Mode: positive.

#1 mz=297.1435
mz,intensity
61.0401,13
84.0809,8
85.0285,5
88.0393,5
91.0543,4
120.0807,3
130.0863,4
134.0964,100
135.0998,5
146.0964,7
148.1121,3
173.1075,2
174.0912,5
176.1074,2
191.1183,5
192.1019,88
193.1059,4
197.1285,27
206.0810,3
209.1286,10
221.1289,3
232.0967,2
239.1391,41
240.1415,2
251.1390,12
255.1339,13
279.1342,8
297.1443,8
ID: Likely formula C14H20N2O5 ([M+H]+, ion C14H21N2O5+). Class: Carboxylic acids and derivatives. RT 2.7 min.
Structure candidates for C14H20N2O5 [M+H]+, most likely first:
- CC(=O)NC(CCCCn1cccc1C(=O)CO)C(=O)O (in silico): 11%
- CC(=O)NC(CCCCn1c(C=O)ccc1CO)C(=O)O (in silico): 3%
- other: 86%
Fragment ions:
- m/z 297.1443 C14H21N2O5+ (precursor)
- m/z 279.1342 C14H19N2O4+ (loss of H2O)
- m/z 255.1339 C12H19N2O4+ (loss of C2H2O)
- m/z 251.1390 C13H19N2O3+ (loss of CH2O2)
- m/z 239.1391 C12H19N2O3+ (loss of C2H2O2)
- m/z 209.1286 C11H17N2O2+ (loss of C3H4O3)
- m/z 197.1285 C10H17N2O2+
- m/z 192.1019 C11H14NO2+
- m/z 191.1183 C11H15N2O+
- m/z 174.0912 C11H12NO+
- m/z 146.0964 C10H12N+
- m/z 134.0964 C9H12N+
- m/z 130.0863 C6H12NO2+
- m/z 91.0543 C7H7+
- m/z 88.0393 C3H6NO2+
- m/z 85.0285 C4H5O2+
- m/z 84.0809 C5H10N+

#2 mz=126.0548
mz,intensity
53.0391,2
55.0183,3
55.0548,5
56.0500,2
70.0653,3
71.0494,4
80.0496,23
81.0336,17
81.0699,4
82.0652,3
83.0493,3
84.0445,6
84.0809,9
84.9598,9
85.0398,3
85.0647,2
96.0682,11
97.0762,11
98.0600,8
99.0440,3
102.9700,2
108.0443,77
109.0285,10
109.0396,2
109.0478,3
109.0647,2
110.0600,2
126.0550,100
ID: The ion is C6H8NO2+. RT 2.7 min.
Fragment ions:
- m/z 126.0550 C6H8NO2+ (precursor)
- m/z 109.0285 C6H5O2+ (loss of NH3)
- m/z 108.0443 C6H6NO+ (loss of H2O)
- m/z 98.0600 C5H8NO+ (loss of CO)
- m/z 84.0445 C4H6NO+ (loss of C2H2O)
- m/z 82.0652 C5H8N+ (loss of CO2)
- m/z 81.0336 C5H5O+ (loss of CH3NO)
- m/z 80.0496 C5H6N+ (loss of CH2O2)
- m/z 71.0494 C4H7O+ (loss of C2HNO)
- m/z 55.0548 C4H7+ (loss of C2HNO2)

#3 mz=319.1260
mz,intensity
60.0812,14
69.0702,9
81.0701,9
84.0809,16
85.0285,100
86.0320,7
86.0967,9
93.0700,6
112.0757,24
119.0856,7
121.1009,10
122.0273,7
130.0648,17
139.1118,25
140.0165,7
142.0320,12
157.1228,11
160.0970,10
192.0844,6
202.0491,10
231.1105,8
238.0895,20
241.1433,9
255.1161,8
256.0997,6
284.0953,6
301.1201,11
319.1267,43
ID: Likely formula C14H20N2O5 ([M+Na]+, ion C14H20N2NaO5+). Class: Carboxylic acids and derivatives. This ion alone may not settle the call. RT 2.7 min.
Fragment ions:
- m/z 319.1267 C14H20N2NaO5+ (precursor)
- m/z 231.1105 C11H16N2NaO2+ (loss of C3H4O3)
- m/z 202.0491 C11H8NO3+
- m/z 160.0970 C7H14NO3+
- m/z 157.1228 C9H17O2+
- m/z 139.1118 C9H15O+
- m/z 130.0648 C9H8N+
- m/z 121.1009 C9H13+
- m/z 119.0856 C9H11+
- m/z 112.0757 C6H10NO+
- m/z 93.0700 C7H9+
- m/z 86.0967 C5H12N+
- m/z 85.0285 C4H5O2+
- m/z 84.0809 C5H10N+
- m/z 81.0701 C6H9+
- m/z 69.0702 C5H9+
- m/z 60.0812 C3H10N+

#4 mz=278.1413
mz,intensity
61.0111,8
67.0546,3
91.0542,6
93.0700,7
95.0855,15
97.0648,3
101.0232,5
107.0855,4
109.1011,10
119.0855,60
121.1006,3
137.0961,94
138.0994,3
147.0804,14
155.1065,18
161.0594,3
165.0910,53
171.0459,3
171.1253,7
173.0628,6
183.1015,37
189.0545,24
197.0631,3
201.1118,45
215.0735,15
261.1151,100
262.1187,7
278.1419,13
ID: The ion is C12H24NO4S+. RT 2.7 min.
Fragment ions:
- m/z 278.1419 C12H24NO4S+ (precursor)
- m/z 261.1151 C12H21O4S+ (loss of NH3)
- m/z 215.0735 C10H15O3S+ (loss of C2H9NO)
- m/z 201.1118 C10H17O4+ (loss of C2H7NS)
- m/z 183.1015 C10H15O3+ (loss of C2H9NOS)
- m/z 173.0628 C8H13O2S+
- m/z 165.0910 C10H13O2+
- m/z 155.1065 C9H15O2+
- m/z 147.0804 C10H11O+
- m/z 137.0961 C9H13O+
- m/z 119.0855 C9H11+
- m/z 109.1011 C8H13+
- m/z 101.0232 C4H5O3+
- m/z 95.0855 C7H11+
- m/z 93.0700 C7H9+
- m/z 91.0542 C7H7+
- m/z 61.0111 C2H5S+

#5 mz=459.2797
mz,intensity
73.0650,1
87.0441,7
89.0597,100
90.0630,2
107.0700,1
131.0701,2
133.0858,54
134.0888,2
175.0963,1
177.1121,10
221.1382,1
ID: [M+H]+ of C20H42O11: decaethylene glycol, OCCOCCOCCOCCOCCOCCOCCOCCOCCOCCO. Class: Organooxygen compounds. RT 2.7 min.
Structure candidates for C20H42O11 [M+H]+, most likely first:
- decaethylene glycol, OCCOCCOCCOCCOCCOCCOCCOCCOCCOCCO: 92%
- other: 8%
Fragment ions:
- m/z 177.1121 C8H17O4+ (piece *CCOCCOCCOCCO)
- m/z 133.0858 C6H13O3+ (piece *CCOCCOCCO)
- m/z 89.0597 C4H9O2+ (piece *CCOCCO)
- m/z 87.0441 C4H7O2+

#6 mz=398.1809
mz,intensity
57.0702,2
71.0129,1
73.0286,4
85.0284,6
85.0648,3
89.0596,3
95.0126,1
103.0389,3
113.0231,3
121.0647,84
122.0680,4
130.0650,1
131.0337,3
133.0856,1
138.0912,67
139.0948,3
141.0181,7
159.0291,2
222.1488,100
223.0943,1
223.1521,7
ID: Likely formula C19H27NO8 ([M+H]+, ion C19H28NO8+). Class: Organooxygen compounds. RT 2.8 min.
Structure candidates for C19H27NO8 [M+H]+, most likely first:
- CC(C)CC(=O)NCCc1ccc(OC2OC(C(=O)O)C(O)C(O)C2O)cc1 (in silico): 12%
- CCCCC(=O)NCCc1ccc(OC2OC(C(=O)O)C(O)C(O)C2O)cc1 (in silico): 4%
- other: 84%
Fragment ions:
- m/z 222.1488 C13H20NO2+
- m/z 141.0181 C6H5O4+
- m/z 138.0912 C8H12NO+
- m/z 121.0647 C8H9O+
- m/z 85.0284 C4H5O2+
- m/z 73.0286 C3H5O2+

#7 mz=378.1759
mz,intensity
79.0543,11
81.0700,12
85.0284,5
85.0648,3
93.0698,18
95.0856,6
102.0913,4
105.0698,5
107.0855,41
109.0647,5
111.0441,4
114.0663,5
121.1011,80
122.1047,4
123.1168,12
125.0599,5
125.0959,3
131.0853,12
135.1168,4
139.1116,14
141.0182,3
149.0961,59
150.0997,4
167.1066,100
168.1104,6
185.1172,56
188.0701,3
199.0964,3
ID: Likely formula C16H24O9 ([M+NH4]+, ion C16H28NO9+). RT 2.8 min.
Fragment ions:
- m/z 185.1172 C10H17O3+
- m/z 167.1066 C10H15O2+
- m/z 149.0961 C10H13O+
- m/z 139.1116 C9H15O+
- m/z 135.1168 C10H15+
- m/z 131.0853 C10H11+
- m/z 125.0599 C7H9O2+
- m/z 123.1168 C9H15+
- m/z 121.1011 C9H13+
- m/z 109.0647 C7H9O+
- m/z 107.0855 C8H11+
- m/z 105.0698 C8H9+
- m/z 95.0856 C7H11+
- m/z 93.0698 C7H9+
- m/z 85.0284 C4H5O2+
- m/z 81.0700 C6H9+
- m/z 79.0543 C6H7+

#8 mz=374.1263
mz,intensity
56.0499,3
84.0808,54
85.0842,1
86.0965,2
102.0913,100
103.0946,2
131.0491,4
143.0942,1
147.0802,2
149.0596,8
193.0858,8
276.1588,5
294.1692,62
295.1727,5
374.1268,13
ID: Likely formula C16H23NO7S ([M+H]+, ion C16H24NO7S+). RT 2.8 min.
Structure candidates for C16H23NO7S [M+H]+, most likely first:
- O=C(CCCCc1ccc(O)c(OS(=O)(=O)O)c1)N1CCC(O)CC1: 46%
- O=C(CCCCc1ccc(O)c(OS(=O)(=O)O)c1)N1CCCC(O)C1 (in silico): 3%
- other: 51%
Fragment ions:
- m/z 374.1268 C16H24NO7S+ (precursor)
- m/z 294.1692 C16H24NO4+ (loss of SO3)
- m/z 276.1588 C16H22NO3+ (loss of H2O4S)
- m/z 193.0858 C11H13O3+
- m/z 149.0596 C9H9O2+
- m/z 131.0491 C9H7O+
- m/z 102.0913 C5H12NO+
- m/z 84.0808 C5H10N+

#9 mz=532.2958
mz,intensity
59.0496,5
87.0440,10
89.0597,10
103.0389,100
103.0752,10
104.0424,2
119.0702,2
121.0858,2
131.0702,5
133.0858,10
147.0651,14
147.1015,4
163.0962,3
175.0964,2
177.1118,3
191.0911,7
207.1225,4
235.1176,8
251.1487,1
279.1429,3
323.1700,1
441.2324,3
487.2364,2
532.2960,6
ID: Likely formula C22H42O13 ([M+NH4]+, ion C22H46NO13+). Class: Carboxylic acids and derivatives. RT 2.8 min.
Structure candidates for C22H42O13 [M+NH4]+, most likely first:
- COC(=O)CCOCCOCCOCCOCCOCCOCCOCCOCCOCC(=O)O: 21%
- O=CCOCCOCCOCCOCCOCCOCCOCCOCCOCCOCC(=O)O: 18%
- COC(=O)COCCOCCOCCOCCOCCOCCOCCOCCOCC(=O)OC: 6%
- CC(=O)OCCOCCOCCOCCOCCOCCOCCOCCOCCOCC(=O)O: 6%
- other: 49%
Fragment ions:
- m/z 532.2960 C22H46NO13+ (precursor)
- m/z 235.1176 C10H19O6+
- m/z 207.1225 C9H19O5+
- m/z 191.0911 C8H15O5+
- m/z 147.1015 C7H15O3+
- m/z 147.0651 C6H11O4+
- m/z 133.0858 C6H13O3+
- m/z 131.0702 C6H11O3+
- m/z 103.0752 C5H11O2+
- m/z 103.0389 C4H7O3+
- m/z 89.0597 C4H9O2+
- m/z 87.0440 C4H7O2+
- m/z 59.0496 C3H7O+

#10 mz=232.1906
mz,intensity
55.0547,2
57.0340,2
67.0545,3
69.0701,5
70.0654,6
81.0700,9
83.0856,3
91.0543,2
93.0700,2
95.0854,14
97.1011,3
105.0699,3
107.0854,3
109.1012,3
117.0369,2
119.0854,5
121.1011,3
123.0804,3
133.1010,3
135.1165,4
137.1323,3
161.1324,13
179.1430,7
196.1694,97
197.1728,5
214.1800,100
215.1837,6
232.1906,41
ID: Likely formula C12H25NO3 ([M+H]+, ion C12H26NO3+). RT 2.8 min.
Fragment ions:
- m/z 232.1906 C12H26NO3+ (precursor)
- m/z 214.1800 C12H24NO2+ (loss of H2O)
- m/z 196.1694 C12H22NO+ (loss of 2 H2O)
- m/z 179.1430 C12H19O+ (loss of 2 H2O + NH3)
- m/z 161.1324 C12H17+ (loss of H9NO3)
- m/z 135.1165 C10H15+ (loss of C2H11NO3)
- m/z 119.0854 C9H11+
- m/z 95.0854 C7H11+
- m/z 81.0700 C6H9+
- m/z 70.0654 C4H8N+
- m/z 69.0701 C5H9+

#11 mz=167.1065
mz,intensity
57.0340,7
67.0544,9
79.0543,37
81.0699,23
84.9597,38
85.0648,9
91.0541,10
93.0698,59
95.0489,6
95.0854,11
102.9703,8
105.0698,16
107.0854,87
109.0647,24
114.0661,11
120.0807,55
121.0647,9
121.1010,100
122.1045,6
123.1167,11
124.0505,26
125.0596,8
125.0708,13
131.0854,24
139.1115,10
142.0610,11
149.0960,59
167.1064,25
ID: Precursor ion composition C10H15O2+; no structure assigned. Possibly an in-source product of scan 7. RT 2.8 min.
Fragment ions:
- m/z 167.1064 C10H15O2+ (precursor)
- m/z 149.0960 C10H13O+ (loss of H2O)
- m/z 139.1115 C9H15O+ (loss of CO)
- m/z 131.0854 C10H11+ (loss of 2 H2O)
- m/z 125.0596 C7H9O2+ (loss of C3H6)
- m/z 123.1167 C9H15+ (loss of CO2)
- m/z 121.1010 C9H13+ (loss of CH2O2)
- m/z 121.0647 C8H9O+ (loss of C2H6O)
- m/z 109.0647 C7H9O+ (loss of C3H6O)
- m/z 107.0854 C8H11+ (loss of C2H4O2)
- m/z 105.0698 C8H9+ (loss of C2H6O2)
- m/z 95.0854 C7H11+ (loss of C3H4O2)
- m/z 95.0489 C6H7O+ (loss of C4H8O)
- m/z 93.0698 C7H9+ (loss of C3H6O2)
- m/z 91.0541 C7H7+ (loss of C3H8O2)
- m/z 85.0648 C5H9O+ (loss of C5H6O)
- m/z 81.0699 C6H9+ (loss of C4H6O2)
- m/z 79.0543 C6H7+ (loss of C4H8O2)
- m/z 67.0544 C5H7+
- m/z 57.0340 C3H5O+

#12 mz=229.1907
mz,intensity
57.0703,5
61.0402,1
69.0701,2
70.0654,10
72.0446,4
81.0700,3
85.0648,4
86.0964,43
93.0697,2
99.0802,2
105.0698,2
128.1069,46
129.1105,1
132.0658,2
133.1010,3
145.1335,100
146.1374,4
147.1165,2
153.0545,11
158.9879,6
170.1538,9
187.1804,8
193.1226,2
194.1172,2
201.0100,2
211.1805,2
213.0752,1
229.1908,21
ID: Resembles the [M+H]+ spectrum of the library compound (CCC(=O)NCCCCCNC(C)=O, m/z 201.1598); the precursor differs by +C2H4. Formula C12H24N2O2, [M+H]+. The scaffold is a hypothesis. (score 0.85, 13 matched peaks). RT 2.9 min.
Fragment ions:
- m/z 229.1908 C12H25N2O2+ (precursor)
- m/z 211.1805 C12H23N2O+ (loss of H2O)
- m/z 187.1804 C10H23N2O+ (loss of C2H2O)
- m/z 170.1538 C10H20NO+ (loss of C2H5NO)
- m/z 145.1335 C7H17N2O+ (loss of C5H8O)
- m/z 128.1069 C7H14NO+
- m/z 86.0964 C5H12N+
- m/z 85.0648 C5H9O+
- m/z 72.0446 C3H6NO+
- m/z 70.0654 C4H8N+
- m/z 69.0701 C5H9+

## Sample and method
Organism: Homo sapiens
Mass spectrometer: Q Exactive
Study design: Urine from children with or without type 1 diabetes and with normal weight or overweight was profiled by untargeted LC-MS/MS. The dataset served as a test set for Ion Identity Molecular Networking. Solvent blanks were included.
Material: urine
Clinical group: no diabetes, overweight
Method: C18 RP-UHPLC, positive mode, Q Exactive
Data set: IIN - Seed Urine Data
